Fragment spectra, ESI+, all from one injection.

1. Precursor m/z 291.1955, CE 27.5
{"peakList": {"291.1959": [100, "precursor"], "93.0705": [93, "C7H9+"], "79.0550": [82, "C6H7+"], "81.0706": [76, "C6H9+"], "107.0860": [56, "C8H11+"], "67.0551": [53, "C5H7+"], "91.0548": [53, "C7H7+"], "273.1850": [44, "C18H25O2+ loss of H2O"], "95.0861": [42, "C7H11+"], "135.1169": [42, "C10H15+"], "121.1016": [41, "C9H13+"], "55.0551": [35, "C4H7+"], "105.0704": [34, "C8H9+"], "119.0858": [28, "C9H11+"]}}
Result: Composition C18H27O3+; not identified further.

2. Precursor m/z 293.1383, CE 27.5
{"peakList": {"149.0235": [100, "C8H5O3+"], "55.0551": [24, "C4H7+"], "203.0704": [23, "C12H11O3+ loss of C4H10O2"], "175.0756": [19, "C11H11O2+"], "73.0656": [9, "C4H9O+"], "161.0597": [5, "C10H9O2+"], "121.0287": [5, "C7H5O2+"], "275.1277": 3, "129.0700": 3, "131.0857": 3, "293.1391": [3, "precursor"]}}
Result: Composition C16H21O5+; not identified further.

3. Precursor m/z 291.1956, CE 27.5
{"peakList": {"95.0497": [100, "C6H7O+"], "135.0806": [86, "C9H11O+"], "109.0652": [77, "C7H9O+"], "67.0551": [67, "C5H7+"], "291.1957": [50, "precursor"], "79.0549": [50, "C6H7+"], "91.0548": [42, "C7H7+"], "81.0706": [40, "C6H9+"], "273.1851": [37, "C18H25O2+ loss of H2O"], "93.0704": [33, "C7H9+"], "107.0859": [29, "C8H11+"], "105.0703": [27, "C8H9+"], "107.0496": [25, "C7H7O+"], "131.0858": [22, "C10H11+"]}}
Result: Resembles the [M+H-H2O]+ spectrum of FA 18:3;O2 (m/z 293.2111); the precursor differs by -H2. That gives C18H27O3+. The link is tentative.

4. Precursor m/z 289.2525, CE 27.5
{"peakList": {"95.0861": [100, "C7H11+"], "81.0706": [92, "C6H9+"], "289.2529": [90, "precursor"], "109.1016": [64, "C8H13+"], "93.0705": [50, "C7H9+"], "67.0551": [43, "C5H7+"], "107.0860": [42, "C8H11+"], "69.0707": [37, "C5H9+"], "121.1015": [34, "C9H13+"], "105.0704": [32, "C8H9+"], "119.0859": [29, "C9H11+"], "271.2421": [28, "C20H31+ loss of H2O"], "133.1014": [26, "C10H13+"], "135.1170": [24, "C10H15+"]}}
Result: Composition C20H33O+; not identified further.

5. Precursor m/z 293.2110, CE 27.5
{"peakList": {"275.2007": [100, "C18H27O2+ loss of H2O"], "149.0963": [98, "C10H13O+"], "79.0549": [94, "C6H7+"], "107.0860": [66, "C8H11+"], "55.0551": [61, "C4H7+"], "97.0654": [50, "C6H9O+"], "107.0496": [45, "C7H7O+"], "67.0551": [42, "C5H7+"], "93.0704": [42, "C7H9+"], "97.1017": [38, "C7H13+"], "105.0704": [34, "C8H9+"], "91.0548": [33, "C7H7+"], "125.0965": [32, "C8H13O+"], "81.0705": [31, "C6H9+"]}}
Result: Composition C18H29O3+; not identified further. Likely class: Fatty Acyls.

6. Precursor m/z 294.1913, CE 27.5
{"peakList": {"59.0500": [100, "C3H7O+"], "55.0551": [31, "C4H7+"], "87.0447": [30, "C4H7O2+"], "97.1018": [19, "C7H13+"], "81.0706": [15, "C6H9+"], "83.0862": [13, "C6H11+"], "125.0963": [12, "C8H13O+"], "67.0550": [11, "C5H7+"], "71.0501": [11, "C4H7O+"], "79.0550": [9, "C6H7+"], "107.0861": [8, "C8H11+"], "69.0708": [8, "C5H9+"], "109.1017": [7, "C8H13+"], "85.0292": [7, "C4H5O2+"]}}
Result: C13H28NO6+; most likely C13H24O6 as [M+NH4]+. No structure assigned.

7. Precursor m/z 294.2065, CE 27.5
{"peakList": {"294.2065": [100, "precursor"], "70.0660": [15, "C4H8N+"], "79.0550": [13, "C6H7+"], "91.0549": [13, "C7H7+"], "105.0704": [11, "C8H9+"], "276.1958": [11, "C17H26NO2+ loss of H2O"], "119.0859": [10, "C9H11+"], "81.0706": [8, "C6H9+"], "93.0705": [8, "C7H9+"], "67.0551": [8, "C5H7+"], "117.0703": [7, "C9H9+"], "247.1694": [7, "C16H23O2+ loss of CH5NO"], "131.0857": [7, "C10H11+"], "107.0860": [6, "C8H11+"]}}
Result: Composition C17H28NO3+; not identified further.

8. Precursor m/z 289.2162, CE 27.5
{"peakList": {"289.2162": [100, "precursor"], "105.0704": [64, "C8H9+"], "119.0859": [50, "C9H11+"], "91.0549": [44, "C7H7+"], "133.1013": [36, "C10H13+"], "147.1170": [25, "C11H15+"], "81.0706": [19, "C6H9+"], "145.1012": [18, "C11H13+"], "131.0858": [17, "C10H11+"], "67.0551": [16, "C5H7+"], "93.0705": [16, "C7H9+"], "55.0551": [15, "C4H7+"], "95.0861": [15, "C7H11+"], "79.0550": [15, "C6H7+"]}}
Result: Composition C19H29O2+; not identified further.

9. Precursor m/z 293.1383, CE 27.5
{"peakList": {"149.0235": [100, "C8H5O3+"], "55.0551": [25, "C4H7+"], "203.0704": [24, "C12H11O3+ loss of C4H10O2"], "175.0756": [19, "C11H11O2+"], "73.0656": [10, "C4H9O+"], "121.0288": [6, "C7H5O2+"], "161.0600": [5, "C10H9O2+"], "275.1281": [4, "C16H19O4+ loss of H2O"], "91.0549": 3, "129.0701": 3, "293.1395": [3, "precursor"], "131.0855": 2}}
Result: Composition C16H21O5+; not identified further. Likely class: Benzene and substituted derivatives.

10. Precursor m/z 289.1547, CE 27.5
{"peakList": {"164.0707": [100, "C9H10NO2+"], "289.1545": [76, "precursor"], "271.1442": [22, "C16H19N2O2+ loss of H2O"], "120.0811": [13, "C8H10N+"], "148.0758": [10, "C9H10NO+"], "124.0760": [9, "C7H10NO+"], "91.0549": [7, "C7H7+"], "134.0603": [7, "C8H8NO+"], "243.1496": [7, "C15H19N2O+ loss of CH2O2"], "136.0758": [6, "C8H10NO+"], "118.0654": [5, "C8H8N+"], "146.0599": [4, "C9H8NO+"], "127.0392": [4, "C6H7O3+"], "81.0707": 4}}
Result: Composition C16H21N2O3+; not identified further.

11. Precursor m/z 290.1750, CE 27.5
{"peakList": {"138.0551": [100, "C7H8NO2+"], "110.0605": [27, "C6H8NO+"], "242.2482": 19, "88.0763": [18, "C4H10NO+"], "111.0445": [10, "C6H7O2+"], "67.0551": [9, "C5H7+"], "290.1770": [6, "precursor"], "74.0609": [5, "C3H8NO+"], "56.0504": [5, "C3H6N+"], "69.0707": 4, "57.0708": 4, "107.0858": 3, "93.0705": 3, "118.0865": 3}}
Result: Composition C17H24NO3+; not identified further.

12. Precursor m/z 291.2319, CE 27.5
{"peakList": {"291.2316": [100, "precursor"], "93.0705": [96, "C7H9+"], "79.0550": [64, "C6H7+"], "107.0860": [58, "C8H11+"], "81.0706": [57, "C6H9+"], "135.1171": [56, "C10H15+"], "121.1015": [50, "C9H13+"], "67.0551": [42, "C5H7+"], "95.0862": [39, "C7H11+"], "149.1327": [38, "C11H17+"], "91.0549": [32, "C7H7+"], "119.0859": [22, "C9H11+"], "55.0551": [21, "C4H7+"], "69.0707": [21, "C5H9+"]}}
Result: Composition C19H31O2+; not identified further.

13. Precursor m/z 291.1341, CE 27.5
{"peakList": {"60.0817": [100, "C3H10N+"], "291.1341": [81, "precursor"], "232.0605": [57, "C12H10NO4+ loss of C3H9N"], "158.0603": [53, "C10H8NO+"], "214.0500": [33, "C12H8NO3+ loss of C3H11NO"], "273.1236": [29, "C15H17N2O3+ loss of H2O"], "186.0553": [27, "C11H8NO2+"], "146.0602": [24, "C9H8NO+"], "168.0446": 23, "170.0602": [23, "C11H8NO+"], "147.0442": [14, "C9H7O2+"], "172.0393": [11, "C10H6NO2+"], "118.0656": [9, "C8H8N+"], "188.0708": [9, "C11H10NO2+"]}}
Result: Composition C15H19N2O4+; not identified further.

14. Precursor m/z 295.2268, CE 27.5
{"peakList": {"277.2167": [100, "C18H29O2+ loss of H2O"], "81.0707": [75, "C6H9+"], "67.0551": [74, "C5H7+"], "71.0863": [67, "C5H11+"], "93.0704": [65, "C7H9+"], "91.0549": [65, "C7H7+"], "295.2251": [63, "precursor"], "55.0187": 63, "55.0552": [62, "C4H7+"], "111.0808": 58, "95.0860": [58, "C7H11+"], "79.0549": [56, "C6H7+"], "99.0811": [52, "C6H11O+"], "105.0703": [52, "C8H9+"]}}
Result: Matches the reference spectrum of FA 18:3;O: C18H30O3, ion [M+H]+. Belongs to fatty acid.

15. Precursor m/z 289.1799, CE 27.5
{"peakList": {"289.1801": [100, "precursor"], "159.0807": [31, "C11H11O+"], "271.1697": [22, "C18H23O2+ loss of H2O"], "57.0344": [17, "C3H5O+"], "91.0549": [15, "C7H7+"], "79.0550": [14, "C6H7+"], "119.0859": [13, "C9H11+"], "55.0551": [11, "C4H7+"], "233.1539": [10, "C15H21O2+ loss of C3H4O"], "67.0551": [9, "C5H7+"], "135.0807": [9, "C9H11O+"], "88.0765": 9, "81.0706": [8, "C6H9+"], "107.0496": [7, "C7H7O+"]}}
Result: Composition C18H25O3+; not identified further.

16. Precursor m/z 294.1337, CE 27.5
{"peakList": {"177.0548": [100, "C10H9O3+"], "145.0286": [61, "C9H5O2+"], "117.0339": [28, "C8H5O+"], "149.0600": [9, "C9H9O2+"], "118.0867": [8, "C5H12NO2+"], "89.0392": [7, "C7H5+"], "100.0763": 3, "294.1307": 3, "87.0447": 2, "69.0342": 2, "135.0445": 2}}
Result: Composition C15H20NO5+; not identified further.

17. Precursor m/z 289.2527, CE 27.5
{"peakList": {"95.0861": [100, "C7H11+"], "81.0706": [90, "C6H9+"], "289.2526": [89, "precursor"], "109.1016": [67, "C8H13+"], "93.0705": [56, "C7H9+"], "107.0860": [47, "C8H11+"], "67.0551": [47, "C5H7+"], "69.0707": [41, "C5H9+"], "121.1015": [38, "C9H13+"], "119.0859": [33, "C9H11+"], "105.0704": [32, "C8H9+"], "79.0550": [32, "C6H7+"], "123.1171": [29, "C9H15+"], "135.1170": [28, "C10H15+"]}}
Result: Composition C20H33O+; not identified further. Likely class: Prenol lipids.

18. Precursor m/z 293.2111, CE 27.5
{"peakList": {"275.2008": [100, "C18H27O2+ loss of H2O"], "81.0706": [69, "C6H9+"], "67.0551": [48, "C5H7+"], "107.0860": [44, "C8H11+"], "79.0549": [43, "C6H7+"], "93.0704": [37, "C7H9+"], "105.0704": [36, "C8H9+"], "293.2112": [34, "precursor"], "91.0547": [29, "C7H7+"], "95.0861": [28, "C7H11+"], "55.0551": [27, "C4H7+"], "133.1014": [23, "C10H13+"], "119.0859": [23, "C9H11+"], "69.0707": [21, "C5H9+"]}}
Result: Composition C18H29O3+; not identified further. Likely class: Fatty Acyls.

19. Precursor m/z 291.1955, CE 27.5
{"peakList": {"291.1955": [100, "precursor"], "55.0551": [7, "C4H7+"], "79.0550": [6, "C6H7+"], "91.0548": [6, "C7H7+"], "81.0706": [5, "C6H9+"], "93.0705": [5, "C7H9+"], "105.0704": [5, "C8H9+"], "67.0551": [5, "C5H7+"], "119.0858": [4, "C9H11+"], "83.0863": [3, "C6H11+"], "133.0651": [3, "C9H9O+"], "147.0805": [3, "C10H11O+"], "107.0860": [3, "C8H11+"], "107.0496": [3, "C7H7O+"]}}
Result: Composition C18H27O3+; not identified further.

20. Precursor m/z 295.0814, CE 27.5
{"peakList": {"163.0392": [100, "C9H7O3+"], "193.0498": [43, "C10H9O4+"], "135.0442": [23, "C8H7O2+"], "295.0814": [18, "precursor"], "147.0440": [11, "C9H7O2+"], "103.0395": [10, "C4H7O3+"], "189.0546": [8, "C11H9O3+"], "175.0392": [7, "C10H7O3+"], "161.0600": [7, "C10H9O2+"], "86.0972": 6, "217.0494": [6, "C12H9O4+ loss of C2H6O3"], "231.0657": [4, "C13H11O4+ loss of CH2O2 + H2O"], "177.0547": [4, "C10H9O3+"], "205.0500": [4, "C11H9O4+ loss of C3H6O3"]}}
Result: Composition C14H15O7+; not identified further.
Chance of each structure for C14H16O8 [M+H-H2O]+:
O=CC(O)C(O)C(O)C(O)C(=O)C=Cc1ccc(O)c(O)c1 (in silico) (0.12)
something else (0.88)

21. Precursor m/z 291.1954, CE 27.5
{"peakList": {"291.1954": [100, "precursor"], "273.1851": [60, "C18H25O2+ loss of H2O"], "91.0548": [47, "C7H7+"], "119.0859": [46, "C9H11+"], "81.0706": [44, "C6H9+"], "79.0550": [42, "C6H7+"], "55.0551": [40, "C4H7+"], "147.0806": [35, "C10H11O+"], "93.0705": [28, "C7H9+"], "67.0551": [26, "C5H7+"], "105.0704": [26, "C8H9+"], "117.0703": [22, "C9H9+"], "131.0857": [21, "C10H11+"], "107.0859": [18, "C8H11+"]}}
Result: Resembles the [M+H]+ spectrum of FA 18:4;O (m/z 293.2111); the precursor differs by -H2. Likely C18H26O3, observed as [M+H]+. Reads as two fewer hydrogens (one more ring or double bond). The formula is firmer than the structure.

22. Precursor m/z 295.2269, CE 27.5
{"peakList": {"277.2166": [100, "C18H29O2+ loss of H2O"], "55.0188": [70, "C3H3O+"], "111.0809": [70, "C7H11O+"], "81.0706": [68, "C6H9+"], "67.0551": [57, "C5H7+"], "163.0392": 56, "93.0704": [48, "C7H9+"], "295.2266": [47, "precursor"], "55.0552": [45, "C4H7+"], "95.0861": [44, "C7H11+"], "91.0549": [41, "C7H7+"], "79.0550": [40, "C6H7+"], "105.0705": [35, "C8H9+"], "83.0863": [32, "C6H11+"]}}
Result: Composition C18H31O3+; not identified further.

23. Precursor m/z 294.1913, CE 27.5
{"peakList": {"87.0447": [100, "C4H7O2+"], "55.0552": [85, "C4H7+"], "59.0500": [76, "C3H7O+"], "97.1017": [75, "C7H13+"], "125.0964": [53, "C8H13O+"], "81.0706": [51, "C6H9+"], "83.0863": [45, "C6H11+"], "67.0551": [39, "C5H7+"], "95.0861": [35, "C7H11+"], "71.0499": [35, "C4H7O+"], "69.0707": [30, "C5H9+"], "99.0446": [29, "C5H7O2+"], "79.0550": [29, "C6H7+"], "107.0860": [28, "C8H11+"]}}
Result: C13H28NO6+; most likely C13H24O6 as [M+NH4]+. No structure assigned.

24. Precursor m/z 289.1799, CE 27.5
{"peakList": {"119.0859": [100, "C9H11+"], "159.0807": [82, "C11H11O+"], "289.1791": [65, "precursor"], "147.0806": [44, "C10H11O+"], "271.1694": [28, "C18H23O2+ loss of H2O"], "91.0549": [24, "C7H7+"], "117.0704": [16, "C9H9+"], "135.0806": [15, "C9H11O+"], "173.0962": [13, "C12H13O+"], "55.0552": [13, "C4H7+"], "253.1588": [11, "C18H21O+ loss of 2 H2O"], "81.0706": [9, "C6H9+"], "157.1011": [9, "C12H13+"], "79.0550": [8, "C6H7+"]}}
Result: Composition C18H25O3+; not identified further.

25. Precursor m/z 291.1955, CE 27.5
{"peakList": {"167.1068": [100, "C10H15O2+"], "121.1015": [54, "C9H13+"], "291.1956": [53, "precursor"], "95.0861": [46, "C7H11+"], "93.0705": [45, "C7H9+"], "81.0707": [43, "C6H9+"], "107.0860": [38, "C8H11+"], "105.0703": [37, "C8H9+"], "109.0652": [37, "C7H9O+"], "79.0549": [32, "C6H7+"], "69.0707": [27, "C5H9+"], "273.1850": [24, "C18H25O2+ loss of H2O"], "135.0807": [24, "C9H11O+"], "91.0548": [23, "C7H7+"]}}
Result: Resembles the [M+H]+ spectrum of FA 18:4;O (m/z 293.2111); the precursor differs by -H2. Ion C18H27O3+, neutral C18H26O3. Likely change: two fewer hydrogens (one more ring or double bond). Treat the relationship as a lead only.

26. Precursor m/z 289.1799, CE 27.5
{"peakList": {"271.1694": [100, "C18H23O2+ loss of H2O"], "145.0649": [79, "C10H9O+"], "117.0702": [72, "C9H9+"], "55.0551": [50, "C4H7+"], "289.1797": [40, "precursor"], "79.0550": [32, "C6H7+"], "81.0706": [29, "C6H9+"], "67.0551": [26, "C5H7+"], "119.0859": [25, "C9H11+"], "91.0548": [24, "C7H7+"], "97.1017": [24, "C7H13+"], "107.0858": [20, "C8H11+"], "115.0545": [18, "C9H7+"], "143.0858": [17, "C11H11+"]}}
Result: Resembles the [M+H]+ spectrum of FA 18:4;O (m/z 293.2111); the precursor differs by -H4. Formula C18H24O3, [M+H]+. Most simply four fewer hydrogens (two more double bonds or rings), position undetermined. Treat the relationship as a lead only.

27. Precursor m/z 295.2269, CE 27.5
{"peakList": {"81.0706": [100, "C6H9+"], "95.0862": [83, "C7H11+"], "277.2167": [73, "C18H29O2+ loss of H2O"], "67.0551": [64, "C5H7+"], "93.0704": [58, "C7H9+"], "79.0550": [46, "C6H7+"], "57.0344": [41, "C3H5O+"], "121.1015": [39, "C9H13+"], "107.0860": [39, "C8H11+"], "135.1171": [28, "C10H15+"], "109.1016": [27, "C8H13+"], "55.0551": [23, "C4H7+"], "69.0707": [23, "C5H9+"], "91.0549": [23, "C7H7+"]}}
Result: Composition C18H31O3+; not identified further.

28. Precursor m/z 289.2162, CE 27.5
{"peakList": {"289.2164": [100, "precursor"], "105.0704": [69, "C8H9+"], "133.1015": [50, "C10H13+"], "119.0859": [50, "C9H11+"], "91.0549": [47, "C7H7+"], "147.1170": [25, "C11H15+"], "81.0706": [22, "C6H9+"], "131.0857": [19, "C10H11+"], "67.0551": [18, "C5H7+"], "93.0705": [17, "C7H9+"], "79.0550": [17, "C6H7+"], "145.1013": [17, "C11H13+"], "55.0551": [16, "C4H7+"], "95.0862": [16, "C7H11+"]}}
Result: Composition C19H29O2+; not identified further.

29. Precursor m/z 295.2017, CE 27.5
{"peakList": {"295.2016": [100, "precursor"], "72.0816": [38, "C4H10N+"], "70.0659": [20, "C4H8N+"], "277.1911": [17, "C16H25N2O2+ loss of H2O"], "260.1643": [4, "C16H22NO2+ loss of H2O + NH3"], "163.0390": 4, "148.0759": [4, "C9H10NO+"], "152.0943": 3, "232.1694": [3, "C15H22NO+ loss of CH5NO2"], "162.0913": [2, "C10H12NO+"], "120.0812": [2, "C8H10N+"], "259.1805": [2, "C16H23N2O+ loss of 2 H2O"], "96.0449": [2, "C5H6NO+"], "249.1960": 1}}
Result: Composition C16H27N2O3+; not identified further.

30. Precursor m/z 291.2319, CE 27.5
{"peakList": {"93.0705": [100, "C7H9+"], "79.0550": [79, "C6H7+"], "291.2319": [75, "precursor"], "135.1170": [68, "C10H15+"], "107.0860": [64, "C8H11+"], "81.0706": [53, "C6H9+"], "121.1015": [52, "C9H13+"], "67.0551": [41, "C5H7+"], "149.1327": [38, "C11H17+"], "95.0861": [31, "C7H11+"], "91.0549": [27, "C7H7+"], "69.0707": [20, "C5H9+"], "55.0552": [17, "C4H7+"], "105.0705": [17, "C8H9+"]}}
Result: Composition C19H31O2+; not identified further. Likely class: Fatty Acyls.

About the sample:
Study organism: Pterocarpus macrocarpus
MS platform: Q Exactive
Data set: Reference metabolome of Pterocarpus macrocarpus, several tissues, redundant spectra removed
